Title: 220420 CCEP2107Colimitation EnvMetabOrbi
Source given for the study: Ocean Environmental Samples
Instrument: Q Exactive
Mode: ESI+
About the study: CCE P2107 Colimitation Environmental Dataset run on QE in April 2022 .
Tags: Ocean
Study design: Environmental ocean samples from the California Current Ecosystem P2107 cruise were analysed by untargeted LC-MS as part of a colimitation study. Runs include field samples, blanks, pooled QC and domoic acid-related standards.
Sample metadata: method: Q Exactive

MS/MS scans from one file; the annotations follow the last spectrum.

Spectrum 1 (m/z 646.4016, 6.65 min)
mass=81.0701;height=8 (C6H9+)
mass=87.0442;height=12 (C4H7O2+)
mass=89.0599;height=71 (C4H9O2+)
mass=99.0442;height=100 (C5H7O2+)
mass=99.0807;height=14 (C6H11O+)
mass=133.0861;height=51 (C6H13O3+)
mass=143.1067;height=5 (C8H15O2+)
mass=177.1124;height=11 (C8H17O4+)
mass=215.1281;height=27 (C11H19O4+)
mass=259.1555;height=4
Spectrum 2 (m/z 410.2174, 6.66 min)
mass=297.1489;height=26 (C19H21O3+)
mass=315.1595;height=31 (C19H23O4+)
mass=329.1753;height=52 (C20H25O4+)
mass=347.1861;height=41 (C20H27O5+)
mass=357.1699;height=63 (C21H25O5+)
mass=361.1653;height=28 (C20H25O6+)
mass=375.1424;height=40
mass=375.1812;height=100 (C21H27O6+)
mass=393.1530;height=37
mass=393.1915;height=75 (C21H29O7+)
Spectrum 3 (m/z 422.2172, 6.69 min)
mass=281.1539;height=22 (C19H21O2+)
mass=327.1599;height=25 (C20H23O4+)
mass=341.1751;height=41 (C21H25O4+)
mass=345.1700;height=19 (C20H25O5+)
mass=359.1864;height=32 (C21H27O5+)
mass=369.1700;height=46 (C22H25O5+)
mass=387.1411;height=21
mass=387.1809;height=100 (C22H27O6+)
mass=405.1517;height=28
mass=405.1922;height=83 (C22H29O7+)
Spectrum 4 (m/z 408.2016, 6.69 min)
mass=111.0442;height=28 (C6H7O2+)
mass=187.0967;height=100 (C9H15O4+)
mass=245.1373;height=19
mass=327.1595;height=22 (C20H23O4+)
mass=345.1700;height=27 (C20H25O5+)
mass=355.1541;height=19 (C21H23O5+)
mass=355.1910;height=16
mass=373.1657;height=39 (C21H25O6+)
mass=373.2002;height=25
mass=391.1753;height=57 (C21H27O7+)
Spectrum 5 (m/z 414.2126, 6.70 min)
mass=301.1436;height=30 (C18H21O4+)
mass=319.1542;height=34 (C18H23O5+)
mass=333.1697;height=43 (C19H25O5+)
mass=337.1649;height=27 (C18H25O6+)
mass=351.1801;height=39 (C19H27O6+)
mass=361.1641;height=51 (C20H25O6+)
mass=361.2031;height=25
mass=365.1594;height=38 (C19H25O7+)
mass=379.1749;height=100 (C20H27O7+)
mass=397.1875;height=39

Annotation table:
1 (646.4016): Likely formula C29H56O14 ([M+NH4]+, ion C29H60NO14+). Estimated probability 0.97.
Ranked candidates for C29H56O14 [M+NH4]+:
- 0.21 C#CCOCCOCCOCCOCCOCCOCCOCCOCCOCCOCCOCCOCCOCCO
- 0.79 none of these
2 (410.2174): Likely formula C21H28O7 ([M+NH4]+, ion C21H32NO7+).
3 (422.2172): Likely formula C22H28O7 ([M+NH4]+, ion C22H32NO7+).
4 (408.2016): Likely formula C21H26O7 ([M+NH4]+, ion C21H30NO7+).
5 (414.2126): Likely formula C20H28O8 ([M+NH4]+, ion C20H32NO8+). Estimated probability 0.98.
